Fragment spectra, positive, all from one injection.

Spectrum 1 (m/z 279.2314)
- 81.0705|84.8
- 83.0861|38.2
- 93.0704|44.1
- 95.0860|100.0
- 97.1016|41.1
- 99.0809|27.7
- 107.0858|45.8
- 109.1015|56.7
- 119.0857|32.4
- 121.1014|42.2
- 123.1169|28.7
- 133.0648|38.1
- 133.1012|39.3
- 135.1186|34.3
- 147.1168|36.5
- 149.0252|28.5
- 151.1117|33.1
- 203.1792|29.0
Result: Composition C18H31O2+; not identified further. (p = 1.00). It comes off at 5.1 min.
Peak formulas, by exact mass: m/z 203.1792 C15H23+ (loss of C3H8O2); m/z 151.1117 C10H15O+; m/z 147.1168 C11H15+; m/z 133.1012 C10H13+; m/z 133.0648 C9H9O+; m/z 123.1169 C9H15+; m/z 119.0857 C9H11+; m/z 109.1015 C8H13+; m/z 107.0858 C8H11+; m/z 99.0809 C6H11O+; m/z 97.1016 C7H13+; m/z 95.0860 C7H11+; m/z 93.0704 C7H9+; m/z 83.0861 C6H11+; m/z 81.0705 C6H9+

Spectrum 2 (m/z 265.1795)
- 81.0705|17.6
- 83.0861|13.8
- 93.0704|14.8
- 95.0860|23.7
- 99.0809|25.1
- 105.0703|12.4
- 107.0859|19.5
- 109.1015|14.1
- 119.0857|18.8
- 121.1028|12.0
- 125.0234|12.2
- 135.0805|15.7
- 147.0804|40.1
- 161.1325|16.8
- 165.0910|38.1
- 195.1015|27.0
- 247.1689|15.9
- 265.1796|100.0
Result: Composition C16H25O3+; not identified further. (p = 1.00). It comes off at 5.1 min.
Peak formulas, by exact mass: m/z 265.1796 precursor; m/z 247.1689 C16H23O2+ (loss of H2O); m/z 195.1015 C11H15O3+ (loss of C5H10); m/z 165.0910 C10H13O2+; m/z 161.1325 C12H17+; m/z 147.0804 C10H11O+; m/z 125.0234 C6H5O3+; m/z 119.0857 C9H11+; m/z 109.1015 C8H13+; m/z 107.0859 C8H11+; m/z 105.0703 C8H9+; m/z 99.0809 C6H11O+; m/z 95.0860 C7H11+; m/z 93.0704 C7H9+; m/z 83.0861 C6H11+; m/z 81.0705 C6H9+

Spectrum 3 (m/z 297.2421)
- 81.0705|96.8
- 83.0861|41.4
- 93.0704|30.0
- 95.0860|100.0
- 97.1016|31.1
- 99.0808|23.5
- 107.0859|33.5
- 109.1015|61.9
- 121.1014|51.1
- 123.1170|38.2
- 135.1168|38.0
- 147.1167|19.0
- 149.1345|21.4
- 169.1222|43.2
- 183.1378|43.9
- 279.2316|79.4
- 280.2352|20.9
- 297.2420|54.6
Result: Composition C18H33O3+; not identified further. (p = 1.00). It comes off at 5.4 min.
Peak formulas, by exact mass: m/z 297.2420 precursor; m/z 279.2316 C18H31O2+ (loss of H2O); m/z 183.1378 C11H19O2+; m/z 169.1222 C10H17O2+; m/z 147.1167 C11H15+; m/z 135.1168 C10H15+; m/z 123.1170 C9H15+; m/z 109.1015 C8H13+; m/z 107.0859 C8H11+; m/z 99.0808 C6H11O+; m/z 97.1016 C7H13+; m/z 95.0860 C7H11+; m/z 93.0704 C7H9+; m/z 83.0861 C6H11+; m/z 81.0705 C6H9+

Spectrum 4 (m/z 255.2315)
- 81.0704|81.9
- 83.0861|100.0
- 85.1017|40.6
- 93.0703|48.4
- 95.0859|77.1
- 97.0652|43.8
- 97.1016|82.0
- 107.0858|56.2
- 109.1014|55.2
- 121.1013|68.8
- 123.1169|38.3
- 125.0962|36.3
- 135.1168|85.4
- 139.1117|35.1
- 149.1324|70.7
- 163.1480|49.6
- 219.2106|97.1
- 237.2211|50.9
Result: Composition C16H31O2+; not identified further. Likely class: Fatty Acyls. (p = 1.00). It comes off at 5.3 min.
Peak formulas, by exact mass: m/z 237.2211 C16H29O+ (loss of H2O); m/z 219.2106 C16H27+ (loss of 2 H2O); m/z 139.1117 C9H15O+; m/z 135.1168 C10H15+; m/z 123.1169 C9H15+; m/z 109.1014 C8H13+; m/z 107.0858 C8H11+; m/z 97.1016 C7H13+; m/z 97.0652 C6H9O+; m/z 95.0859 C7H11+; m/z 93.0703 C7H9+; m/z 85.1017 C6H13+; m/z 83.0861 C6H11+; m/z 81.0704 C6H9+

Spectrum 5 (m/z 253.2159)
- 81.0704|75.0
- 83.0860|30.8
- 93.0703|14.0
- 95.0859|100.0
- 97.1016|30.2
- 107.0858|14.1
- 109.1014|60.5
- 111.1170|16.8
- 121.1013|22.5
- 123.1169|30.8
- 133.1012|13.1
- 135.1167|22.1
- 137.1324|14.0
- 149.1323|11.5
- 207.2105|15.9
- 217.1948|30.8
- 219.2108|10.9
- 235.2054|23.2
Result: Level 3: related to FA 20:2, with -C4H8 (-56.0626 Da). So [M+H]+ of C16H28O2. Likely change: C4H8 fewer (shorter chain). The scaffold is a hypothesis. It comes off at 5.4 min.
Peak formulas, by exact mass: m/z 235.2054 C16H27O+ (loss of H2O); m/z 217.1948 C16H25+ (loss of 2 H2O); m/z 149.1323 C11H17+; m/z 137.1324 C10H17+; m/z 135.1167 C10H15+; m/z 133.1012 C10H13+; m/z 123.1169 C9H15+; m/z 111.1170 C8H15+; m/z 109.1014 C8H13+; m/z 107.0858 C8H11+; m/z 97.1016 C7H13+; m/z 95.0859 C7H11+; m/z 93.0703 C7H9+; m/z 83.0860 C6H11+; m/z 81.0704 C6H9+

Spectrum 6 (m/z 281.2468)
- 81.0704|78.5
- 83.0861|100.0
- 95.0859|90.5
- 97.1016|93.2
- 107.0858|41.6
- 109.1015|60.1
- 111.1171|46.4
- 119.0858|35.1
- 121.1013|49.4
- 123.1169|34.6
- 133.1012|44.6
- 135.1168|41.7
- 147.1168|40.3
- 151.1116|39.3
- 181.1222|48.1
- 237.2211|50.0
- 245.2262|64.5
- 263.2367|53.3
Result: Composition C18H33O2+; not identified further. Likely class: Fatty Acyls. (p = 1.00). It comes off at 5.4 min.
Peak formulas, by exact mass: m/z 263.2367 C18H31O+ (loss of H2O); m/z 245.2262 C18H29+ (loss of 2 H2O); m/z 237.2211 C16H29O+ (loss of C2H4O); m/z 181.1222 C11H17O2+; m/z 151.1116 C10H15O+; m/z 147.1168 C11H15+; m/z 135.1168 C10H15+; m/z 133.1012 C10H13+; m/z 123.1169 C9H15+; m/z 119.0858 C9H11+; m/z 111.1171 C8H15+; m/z 109.1015 C8H13+; m/z 107.0858 C8H11+; m/z 97.1016 C7H13+; m/z 95.0859 C7H11+; m/z 83.0861 C6H11+; m/z 81.0704 C6H9+

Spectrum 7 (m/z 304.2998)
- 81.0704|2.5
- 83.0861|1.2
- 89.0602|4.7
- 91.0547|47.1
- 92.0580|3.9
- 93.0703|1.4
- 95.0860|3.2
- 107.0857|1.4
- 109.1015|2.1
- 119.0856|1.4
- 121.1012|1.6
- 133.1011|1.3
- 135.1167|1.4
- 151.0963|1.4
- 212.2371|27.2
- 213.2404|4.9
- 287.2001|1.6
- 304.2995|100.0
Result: Benzododecinium, CCCCCCCCCCCC[N+](C)(C)Cc1ccccc1 or a close isomer (C21H38N, [M]+). Likely class: Benzene and substituted derivatives. (p = 0.92). It comes off at 5.2 min.
Peak formulas, by exact mass: m/z 304.2995 precursor; m/z 212.2371 C14H30N+ (loss of C7H8); m/z 109.1015 C8H13+; m/z 95.0860 C7H11+; m/z 91.0547 C7H7+; m/z 81.0704 C6H9+
Possible structures for C21H38N [M]+ (probability): Benzododecinium, CCCCCCCCCCCC[N+](C)(C)Cc1ccccc1 0.92; none of these 0.08

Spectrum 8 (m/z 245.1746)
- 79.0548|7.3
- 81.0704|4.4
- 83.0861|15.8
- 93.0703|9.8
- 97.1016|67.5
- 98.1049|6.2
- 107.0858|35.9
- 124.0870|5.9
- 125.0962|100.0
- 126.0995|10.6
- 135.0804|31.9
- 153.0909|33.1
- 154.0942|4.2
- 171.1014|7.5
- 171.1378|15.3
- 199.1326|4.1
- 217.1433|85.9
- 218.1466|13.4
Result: [M+H]+ of Diethyl azelate (C13H24O4); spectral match. CCOC(=O)CCCCCCCC(=O)OCC. Class: Fatty Acyls. It comes off at 5.2 min.
Peak formulas, by exact mass: m/z 217.1433 C11H21O4+ (loss of C2H4); m/z 199.1326 C11H19O3+ (loss of C2H6O); m/z 171.1378 C10H19O2+ (piece *CCCCCCCC(=O)OCC); m/z 171.1014 C9H15O3+ (loss of C4H10O); m/z 107.0858 C8H11+; m/z 97.1016 C7H13+; m/z 93.0703 C7H9+; m/z 83.0861 C6H11+; m/z 81.0704 C6H9+

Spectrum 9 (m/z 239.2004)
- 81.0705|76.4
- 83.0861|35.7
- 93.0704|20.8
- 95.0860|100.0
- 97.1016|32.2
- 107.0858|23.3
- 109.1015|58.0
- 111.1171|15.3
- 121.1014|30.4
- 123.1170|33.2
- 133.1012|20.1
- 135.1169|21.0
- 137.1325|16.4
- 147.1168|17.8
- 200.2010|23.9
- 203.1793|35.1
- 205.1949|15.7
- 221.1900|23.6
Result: Composition C15H27O2+; not identified further. (p = 1.00). It comes off at 5.1 min.
Peak formulas, by exact mass: m/z 221.1900 C15H25O+ (loss of H2O); m/z 203.1793 C15H23+ (loss of 2 H2O); m/z 137.1325 C10H17+; m/z 135.1169 C10H15+; m/z 123.1170 C9H15+; m/z 111.1171 C8H15+; m/z 109.1015 C8H13+; m/z 107.0858 C8H11+; m/z 97.1016 C7H13+; m/z 95.0860 C7H11+; m/z 93.0704 C7H9+; m/z 83.0861 C6H11+; m/z 81.0705 C6H9+

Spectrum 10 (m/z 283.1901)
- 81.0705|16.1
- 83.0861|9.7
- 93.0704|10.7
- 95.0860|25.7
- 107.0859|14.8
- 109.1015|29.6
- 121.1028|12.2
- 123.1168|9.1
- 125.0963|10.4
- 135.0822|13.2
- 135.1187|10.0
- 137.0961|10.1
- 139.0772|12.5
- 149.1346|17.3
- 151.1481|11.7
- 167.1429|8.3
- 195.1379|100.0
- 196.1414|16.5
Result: C16H27O4+; most likely C16H26O4 as [M+H]+. No structure assigned. (p = 0.92). It comes off at 5.2 min.
Peak formulas, by exact mass: m/z 195.1379 C12H19O2+ (loss of C4H8O2); m/z 167.1429 C11H19O+; m/z 151.1481 C11H19+; m/z 137.0961 C9H13O+; m/z 123.1168 C9H15+; m/z 109.1015 C8H13+; m/z 107.0859 C8H11+; m/z 95.0860 C7H11+; m/z 93.0704 C7H9+; m/z 83.0861 C6H11+; m/z 81.0705 C6H9+

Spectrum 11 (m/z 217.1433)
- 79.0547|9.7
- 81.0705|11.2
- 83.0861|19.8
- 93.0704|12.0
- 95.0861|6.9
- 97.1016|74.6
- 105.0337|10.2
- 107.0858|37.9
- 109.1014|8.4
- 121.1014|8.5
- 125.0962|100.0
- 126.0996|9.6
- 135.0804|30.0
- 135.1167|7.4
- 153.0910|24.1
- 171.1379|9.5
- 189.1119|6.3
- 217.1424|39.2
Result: Composition C11H21O4+; not identified further. (p = 1.00) Possibly an in-source product of scan 8. It comes off at 5.2 min.
Peak formulas, by exact mass: m/z 217.1424 precursor; m/z 189.1119 C9H17O4+ (loss of C2H4); m/z 171.1379 C10H19O2+ (loss of CH2O2); m/z 153.0910 C9H13O2+ (loss of C2H8O2); m/z 135.1167 C10H15+ (loss of CH6O4); m/z 109.1014 C8H13+; m/z 107.0858 C8H11+; m/z 105.0337 C7H5O+; m/z 97.1016 C7H13+; m/z 95.0861 C7H11+; m/z 93.0704 C7H9+; m/z 83.0861 C6H11+; m/z 81.0705 C6H9+; m/z 79.0547 C6H7+

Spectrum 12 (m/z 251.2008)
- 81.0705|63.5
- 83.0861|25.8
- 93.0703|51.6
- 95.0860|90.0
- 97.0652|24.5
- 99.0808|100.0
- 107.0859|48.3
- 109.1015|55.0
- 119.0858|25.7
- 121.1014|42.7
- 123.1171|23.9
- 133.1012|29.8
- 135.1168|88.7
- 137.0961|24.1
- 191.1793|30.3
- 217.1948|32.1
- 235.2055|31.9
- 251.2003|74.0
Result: Composition C16H27O2+; not identified further. (p = 1.00). It comes off at 5.2 min.
Peak formulas, by exact mass: m/z 251.2003 precursor; m/z 191.1793 C14H23+ (loss of C2H4O2); m/z 137.0961 C9H13O+; m/z 135.1168 C10H15+; m/z 133.1012 C10H13+; m/z 123.1171 C9H15+; m/z 119.0858 C9H11+; m/z 109.1015 C8H13+; m/z 107.0859 C8H11+; m/z 99.0808 C6H11O+; m/z 97.0652 C6H9O+; m/z 95.0860 C7H11+; m/z 93.0703 C7H9+; m/z 83.0861 C6H11+; m/z 81.0705 C6H9+

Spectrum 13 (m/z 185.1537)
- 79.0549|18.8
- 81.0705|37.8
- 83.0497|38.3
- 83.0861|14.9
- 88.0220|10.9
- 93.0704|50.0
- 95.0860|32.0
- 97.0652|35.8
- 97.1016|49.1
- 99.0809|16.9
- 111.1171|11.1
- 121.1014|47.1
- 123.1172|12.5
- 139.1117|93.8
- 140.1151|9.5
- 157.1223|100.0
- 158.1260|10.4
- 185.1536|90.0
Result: C11H21O2+; most likely C11H20O2 as [M+H]+. No structure assigned. (p = 0.90). It comes off at 5.1 min.
Peak formulas, by exact mass: m/z 185.1536 precursor; m/z 157.1223 C9H17O2+ (loss of C2H4); m/z 139.1117 C9H15O+ (loss of C2H6O); m/z 123.1172 C9H15+ (loss of C2H6O2); m/z 111.1171 C8H15+ (loss of C3H6O2); m/z 99.0809 C6H11O+ (loss of C5H10O); m/z 97.1016 C7H13+ (loss of C4H8O2); m/z 97.0652 C6H9O+ (loss of C5H12O); m/z 95.0860 C7H11+ (loss of C4H10O2); m/z 93.0704 C7H9+ (loss of C4H12O2); m/z 83.0861 C6H11+; m/z 83.0497 C5H7O+; m/z 81.0705 C6H9+; m/z 79.0549 C6H7+

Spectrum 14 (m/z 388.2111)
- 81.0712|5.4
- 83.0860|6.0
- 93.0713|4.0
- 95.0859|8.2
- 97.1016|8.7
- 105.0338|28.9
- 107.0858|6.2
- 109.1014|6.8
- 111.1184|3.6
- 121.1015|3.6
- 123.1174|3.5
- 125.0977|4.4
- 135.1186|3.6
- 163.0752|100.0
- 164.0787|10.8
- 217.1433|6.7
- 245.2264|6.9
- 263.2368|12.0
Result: Composition C22H30NO5+; not identified further. (p = 0.98). It comes off at 5.3 min.
Peak formulas, by exact mass: m/z 217.1433 C11H21O4+; m/z 163.0752 C10H11O2+; m/z 109.1014 C8H13+; m/z 107.0858 C8H11+; m/z 105.0338 C7H5O+; m/z 97.1016 C7H13+; m/z 95.0859 C7H11+; m/z 83.0860 C6H11+

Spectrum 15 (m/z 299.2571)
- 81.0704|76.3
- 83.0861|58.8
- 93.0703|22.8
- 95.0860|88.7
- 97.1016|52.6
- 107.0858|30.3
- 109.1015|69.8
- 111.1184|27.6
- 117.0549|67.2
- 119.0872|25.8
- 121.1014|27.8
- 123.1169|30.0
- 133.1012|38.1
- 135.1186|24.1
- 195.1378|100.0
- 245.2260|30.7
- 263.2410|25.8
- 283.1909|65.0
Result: Level 3: related to FA 18:2, with +H2O (+18.0106 Da). Ion formula C18H35O3+. Treat the relationship as a lead only. It comes off at 5.1 min.
Peak formulas, by exact mass: m/z 245.2260 C18H29+ (loss of 3 H2O); m/z 133.1012 C10H13+; m/z 123.1169 C9H15+; m/z 109.1015 C8H13+; m/z 107.0858 C8H11+; m/z 97.1016 C7H13+; m/z 95.0860 C7H11+; m/z 93.0703 C7H9+; m/z 83.0861 C6H11+; m/z 81.0704 C6H9+

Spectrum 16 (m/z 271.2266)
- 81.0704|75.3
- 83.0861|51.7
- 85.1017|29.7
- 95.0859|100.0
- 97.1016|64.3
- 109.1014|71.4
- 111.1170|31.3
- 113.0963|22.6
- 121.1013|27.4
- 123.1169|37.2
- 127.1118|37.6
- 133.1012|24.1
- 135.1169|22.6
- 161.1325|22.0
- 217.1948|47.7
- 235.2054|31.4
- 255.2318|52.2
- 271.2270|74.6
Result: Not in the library, but it fragments like 12-Hydroxy lauric acid (O=C(O)CCCCCCCCCCCO) offset by +54.0470 = +C4H6. So [M+H]+ of C16H30O3. The scaffold is a hypothesis. It comes off at 5.3 min.
Peak formulas, by exact mass: m/z 271.2270 precursor; m/z 235.2054 C16H27O+ (loss of 2 H2O); m/z 217.1948 C16H25+ (loss of 3 H2O); m/z 135.1169 C10H15+; m/z 133.1012 C10H13+; m/z 127.1118 C8H15O+; m/z 123.1169 C9H15+; m/z 113.0963 C7H13O+; m/z 111.1170 C8H15+; m/z 109.1014 C8H13+; m/z 97.1016 C7H13+; m/z 95.0859 C7H11+; m/z 85.1017 C6H13+; m/z 83.0861 C6H11+; m/z 81.0704 C6H9+

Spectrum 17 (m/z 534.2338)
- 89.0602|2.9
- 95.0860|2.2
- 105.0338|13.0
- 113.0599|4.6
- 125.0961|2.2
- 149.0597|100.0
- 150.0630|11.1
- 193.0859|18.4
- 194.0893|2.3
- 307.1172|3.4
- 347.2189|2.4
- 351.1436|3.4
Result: C27H36NO10+; most likely C27H32O10 as [M+NH4]+. No structure assigned. Likely class: Benzene and substituted derivatives. (p = 0.95). It comes off at 5.2 min.
Peak formulas, by exact mass: m/z 193.0859 C11H13O3+; m/z 149.0597 C9H9O2+; m/z 113.0599 C6H9O2+; m/z 105.0338 C7H5O+
Possible structures for C27H32O10 [M+NH4]+ (probability): O=C(CCCC(=O)OCCOCCOC(=O)c1ccccc1)OCCOCCOC(=O)c1ccccc1 (in silico) 0.20; none of these 0.80

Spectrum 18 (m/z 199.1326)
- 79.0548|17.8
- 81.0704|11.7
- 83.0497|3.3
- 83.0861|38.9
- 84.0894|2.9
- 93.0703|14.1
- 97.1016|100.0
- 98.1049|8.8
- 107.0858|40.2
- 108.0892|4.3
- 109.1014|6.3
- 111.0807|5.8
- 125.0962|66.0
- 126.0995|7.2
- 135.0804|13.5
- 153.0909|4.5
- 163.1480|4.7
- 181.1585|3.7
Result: Composition C11H19O3+; not identified further. (p = 1.00). It comes off at 5.2 min.
Peak formulas, by exact mass: m/z 153.0909 C9H13O2+ (loss of C2H6O); m/z 111.0807 C7H11O+ (loss of C4H8O2); m/z 109.1014 C8H13+ (loss of C3H6O3); m/z 107.0858 C8H11+ (loss of C3H8O3); m/z 97.1016 C7H13+; m/z 93.0703 C7H9+; m/z 83.0861 C6H11+; m/z 81.0704 C6H9+; m/z 79.0548 C6H7+
Possible structures for C11H20O4 [M+H-H2O]+ (probability): azelaic acid monoethyl ester, CCOC(=O)CCCCCCCC(=O)O 0.30; none of these 0.70

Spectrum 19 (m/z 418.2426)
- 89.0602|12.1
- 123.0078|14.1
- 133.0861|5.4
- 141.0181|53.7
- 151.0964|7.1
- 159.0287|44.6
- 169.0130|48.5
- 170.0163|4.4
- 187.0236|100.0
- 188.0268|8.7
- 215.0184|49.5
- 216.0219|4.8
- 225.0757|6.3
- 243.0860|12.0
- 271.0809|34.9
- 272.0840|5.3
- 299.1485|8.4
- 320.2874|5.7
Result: C20H36NO8+; most likely C20H32O8 as [M+NH4]+. No structure assigned. Likely class: Carboxylic acids and derivatives. (p = 0.96). It comes off at 5.4 min.
Peak formulas, by exact mass: m/z 299.1485 C15H23O6+; m/z 243.0860 C11H15O6+; m/z 225.0757 C11H13O5+; m/z 215.0184 C8H7O7+; m/z 187.0236 C7H7O6+; m/z 169.0130 C7H5O5+; m/z 159.0287 C6H7O5+; m/z 151.0964 C6H15O4+; m/z 141.0181 C6H5O4+; m/z 133.0861 C6H13O3+; m/z 89.0602 C4H9O2+

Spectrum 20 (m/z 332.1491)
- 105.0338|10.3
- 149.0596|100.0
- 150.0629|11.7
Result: C18H18O5, seen as [M+NH4]+; assigned to Diethylene glycol dibenzoate, O=C(OCCOCCOC(=O)c1ccccc1)c1ccccc1. Likely class: Benzene and substituted derivatives. (p = 0.97). It comes off at 5.1 min.
Peak formulas, by exact mass: m/z 149.0596 C9H9O2+ (piece *CCOC(=O)c1ccccc1); m/z 105.0338 C7H5O+ benzoyl
Possible structures for C18H18O5 [M+NH4]+ (probability): Diethylene glycol dibenzoate, O=C(OCCOCCOC(=O)c1ccccc1)c1ccccc1 0.97; none of these 0.03

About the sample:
Listed for the study as a whole: Homo sapiens, environmental samples
Mass spectrometer: Orbitrap (Q-Exactive)
Study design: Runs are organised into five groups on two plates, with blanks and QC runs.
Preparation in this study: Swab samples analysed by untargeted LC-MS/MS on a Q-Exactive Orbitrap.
Material: swab
Repository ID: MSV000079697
